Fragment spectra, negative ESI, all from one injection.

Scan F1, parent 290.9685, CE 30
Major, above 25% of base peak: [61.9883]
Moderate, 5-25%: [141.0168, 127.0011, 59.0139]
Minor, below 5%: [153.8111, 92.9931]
Unknown. Elutes at 24.5 min.

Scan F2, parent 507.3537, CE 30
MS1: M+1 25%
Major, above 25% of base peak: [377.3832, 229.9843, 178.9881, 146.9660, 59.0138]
Unknown. Elutes at 24.5 min.

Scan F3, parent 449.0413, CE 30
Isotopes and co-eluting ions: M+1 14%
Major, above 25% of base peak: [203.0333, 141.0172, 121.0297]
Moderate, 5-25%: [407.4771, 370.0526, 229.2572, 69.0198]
Unknown. Elutes at 24.5 min.

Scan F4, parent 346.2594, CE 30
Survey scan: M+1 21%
Major, above 25% of base peak: [235.9744, 59.0138 [C2H3O2-]]
Moderate, 5-25%: [121.0295 [C7H5O2-], 119.9467, 68.0048]
Ion formula C18H36NO5-; adduct and structure open. Confidence 0.98. Elutes at 24.5 min.
Possible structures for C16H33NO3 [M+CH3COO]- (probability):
Lauryl diethanolamide, CCCCCCCCCCCC(=O)N(CCO)CCO, p=0.28
N-[2-(2-hydroxyethoxy)ethyl]dodecanamide, CCCCCCCCCCCC(=O)NCCOCCO, p=0.04
not listed, p=0.68

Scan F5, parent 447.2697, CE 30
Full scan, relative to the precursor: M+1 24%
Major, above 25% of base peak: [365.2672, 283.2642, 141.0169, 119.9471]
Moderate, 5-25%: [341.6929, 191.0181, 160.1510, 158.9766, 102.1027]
No annotation. Elutes at 24.5 min.

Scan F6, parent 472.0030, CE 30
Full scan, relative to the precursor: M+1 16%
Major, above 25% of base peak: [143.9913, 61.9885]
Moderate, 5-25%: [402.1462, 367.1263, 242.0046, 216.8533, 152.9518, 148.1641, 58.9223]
No confident match or formula. Elutes at 24.5 min.

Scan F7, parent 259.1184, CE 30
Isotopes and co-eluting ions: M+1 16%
Major, above 25% of base peak: [259.1175 [C12H19O6- precursor], 121.0297 [C7H5O2- (loss of C5H14O4)], 87.0087 [C3H3O3- (loss of C9H16O3)], 73.0291 [C3H5O2- (loss of C9H14O4)], 58.9419]
Ion formula C12H19O6-; adduct and structure open. Confidence 0.95. Elutes at 24.6 min.

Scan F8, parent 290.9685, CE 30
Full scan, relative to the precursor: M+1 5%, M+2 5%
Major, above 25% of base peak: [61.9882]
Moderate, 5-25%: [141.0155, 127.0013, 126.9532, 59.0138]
No annotation. Elutes at 24.6 min.

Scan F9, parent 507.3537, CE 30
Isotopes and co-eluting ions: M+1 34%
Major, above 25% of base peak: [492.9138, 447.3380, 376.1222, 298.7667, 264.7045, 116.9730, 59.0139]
Not annotated. Elutes at 24.6 min.

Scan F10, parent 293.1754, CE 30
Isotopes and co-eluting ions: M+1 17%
Major, above 25% of base peak: [293.1772 [C17H25O4- precursor], 249.1873, 193.1599 [C13H21O- (loss of C4H4O3)]]
Moderate, 5-25%: [208.0739 [C11H12O4-•], 192.1159 [C12H16O2-•], 166.0624, 61.9884]
Ion formula C17H25O4-; adduct and structure open. Confidence 0.99. Elutes at 24.6 min.

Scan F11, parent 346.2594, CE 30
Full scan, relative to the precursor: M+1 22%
Major, above 25% of base peak: [235.9746, 59.0138 [C2H3O2-]]
Moderate, 5-25%: [312.9758, 305.1759, 121.0290 [C7H5O2-], 115.1432, 75.9696]
Ion formula C18H36NO5-; adduct and structure open. Confidence 0.98. Elutes at 24.6 min.
Possible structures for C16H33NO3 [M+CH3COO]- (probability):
Lauryl diethanolamide, CCCCCCCCCCCC(=O)N(CCO)CCO, p=0.28
N-[2-(2-hydroxyethoxy)ethyl]dodecanamide, CCCCCCCCCCCC(=O)NCCOCCO, p=0.04
not listed, p=0.68

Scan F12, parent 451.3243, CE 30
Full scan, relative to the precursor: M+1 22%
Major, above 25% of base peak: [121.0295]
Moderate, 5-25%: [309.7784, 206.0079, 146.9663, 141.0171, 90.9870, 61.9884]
No confident match or formula. Elutes at 24.6 min.

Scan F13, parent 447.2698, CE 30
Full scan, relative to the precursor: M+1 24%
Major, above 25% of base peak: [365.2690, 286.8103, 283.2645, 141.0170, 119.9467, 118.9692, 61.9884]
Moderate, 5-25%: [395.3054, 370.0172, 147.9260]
No confident match or formula. Elutes at 24.6 min.

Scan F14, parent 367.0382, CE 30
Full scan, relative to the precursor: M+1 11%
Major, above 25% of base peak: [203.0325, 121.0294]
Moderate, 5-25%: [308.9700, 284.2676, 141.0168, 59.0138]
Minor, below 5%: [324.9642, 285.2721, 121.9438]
Not annotated. Elutes at 24.6 min.

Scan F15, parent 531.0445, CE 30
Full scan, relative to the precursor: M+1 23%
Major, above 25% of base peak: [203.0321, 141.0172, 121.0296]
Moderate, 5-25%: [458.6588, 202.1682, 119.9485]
Unknown. Elutes at 24.6 min.

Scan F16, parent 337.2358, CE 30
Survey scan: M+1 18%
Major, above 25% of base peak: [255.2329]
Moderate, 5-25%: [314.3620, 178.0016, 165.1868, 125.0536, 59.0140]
Not annotated. Elutes at 24.7 min.

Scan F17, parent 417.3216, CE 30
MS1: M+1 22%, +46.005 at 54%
Major, above 25% of base peak: [59.0139 [C2H3O2-]]
Moderate, 5-25%: [382.2451, 197.1588, 111.8767]
Ion formula C23H45O6-; adduct and structure open. Confidence 0.96. Elutes at 24.7 min.

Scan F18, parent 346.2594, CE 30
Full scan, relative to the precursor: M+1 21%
Major, above 25% of base peak: [235.9741, 59.0137 [C2H3O2-]]
Moderate, 5-25%: [243.8614, 133.0696, 121.0294 [C7H5O2-], 78.0515]
Ion formula C18H36NO5-; adduct and structure open. Confidence 0.98. Elutes at 24.7 min.
Possible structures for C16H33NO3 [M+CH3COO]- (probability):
Lauryl diethanolamide, CCCCCCCCCCCC(=O)N(CCO)CCO, p=0.28
N-[2-(2-hydroxyethoxy)ethyl]dodecanamide, CCCCCCCCCCCC(=O)NCCOCCO, p=0.04
not listed, p=0.68

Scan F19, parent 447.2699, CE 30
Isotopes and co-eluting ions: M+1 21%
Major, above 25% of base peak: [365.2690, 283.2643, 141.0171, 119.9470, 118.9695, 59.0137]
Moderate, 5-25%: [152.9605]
No confident match or formula. Elutes at 24.7 min.

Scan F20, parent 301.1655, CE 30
Major, above 25% of base peak: [121.0293 [C7H5O2- (loss of C8H20O4)]]
Moderate, 5-25%: [301.1700, 87.9270, 59.0138 [C2H3O2-], 53.0343]
Ion formula C15H25O6-; adduct and structure open. Confidence 0.91. Elutes at 24.7 min.

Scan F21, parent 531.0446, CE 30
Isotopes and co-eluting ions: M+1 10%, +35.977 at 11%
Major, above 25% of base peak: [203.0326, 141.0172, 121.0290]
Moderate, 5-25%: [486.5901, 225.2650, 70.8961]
Not annotated. Elutes at 24.8 min.

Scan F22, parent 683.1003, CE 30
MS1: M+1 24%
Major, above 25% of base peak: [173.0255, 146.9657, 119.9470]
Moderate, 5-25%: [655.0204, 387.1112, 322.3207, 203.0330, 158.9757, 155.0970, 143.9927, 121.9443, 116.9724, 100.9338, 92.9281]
Unknown. Elutes at 24.8 min.

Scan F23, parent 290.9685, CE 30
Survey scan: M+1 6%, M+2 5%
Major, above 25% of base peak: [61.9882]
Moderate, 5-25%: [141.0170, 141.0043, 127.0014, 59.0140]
No annotation. Elutes at 24.8 min.

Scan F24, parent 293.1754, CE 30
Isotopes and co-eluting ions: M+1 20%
Major, above 25% of base peak: [293.1790 [C17H25O4- precursor], 249.1864 [C16H25O2- (loss of CO2)], 208.0732 [C11H12O4-•], 193.1599 [C13H21O- (loss of C4H4O3)], 61.9884]
Moderate, 5-25%: [197.9296, 153.0967, 112.8885]
Ion formula C17H25O4-; adduct and structure open. Confidence 0.99. Elutes at 24.8 min.

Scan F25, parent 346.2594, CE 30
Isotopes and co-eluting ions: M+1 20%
Major, above 25% of base peak: [235.9746, 59.0138 [C2H3O2-]]
Moderate, 5-25%: [121.0293 [C7H5O2-], 93.0800]
Ion formula C18H36NO5-; adduct and structure open. Confidence 0.98. Elutes at 24.8 min.
Possible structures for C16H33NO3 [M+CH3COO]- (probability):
Lauryl diethanolamide, CCCCCCCCCCCC(=O)N(CCO)CCO, p=0.28
N-[2-(2-hydroxyethoxy)ethyl]dodecanamide, CCCCCCCCCCCC(=O)NCCOCCO, p=0.04
not listed, p=0.68

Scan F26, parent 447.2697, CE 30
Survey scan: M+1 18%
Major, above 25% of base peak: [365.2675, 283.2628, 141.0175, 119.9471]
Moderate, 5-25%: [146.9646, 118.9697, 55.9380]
Unknown. Elutes at 24.8 min.

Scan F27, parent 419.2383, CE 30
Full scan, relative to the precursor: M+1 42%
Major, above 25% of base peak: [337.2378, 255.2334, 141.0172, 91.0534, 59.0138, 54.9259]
Unassigned. Elutes at 24.8 min.

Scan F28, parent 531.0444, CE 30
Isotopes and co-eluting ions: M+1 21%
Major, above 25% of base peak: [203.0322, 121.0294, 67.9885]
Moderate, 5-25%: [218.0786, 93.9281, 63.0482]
No confident match or formula. Elutes at 24.9 min.

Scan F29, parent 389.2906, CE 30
Major, above 25% of base peak: [59.0138 [C2H3O2-]]
Moderate, 5-25%: [143.9913]
Ion formula C21H41O6-; adduct and structure open. Confidence 0.91. Elutes at 24.9 min.

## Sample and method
Organism or sample type: Caenorhabditis elegans
Acquired on: Thermo Orbitrap ID-X Tribrid
Medium: NGM plates with OP50, 51 mM NaCl
Method: negative mode lipidomics, C18
Time: day 1 adult
Genotype: osm-8(dr170) mutant
Material: whole worms (day 1 adults)
This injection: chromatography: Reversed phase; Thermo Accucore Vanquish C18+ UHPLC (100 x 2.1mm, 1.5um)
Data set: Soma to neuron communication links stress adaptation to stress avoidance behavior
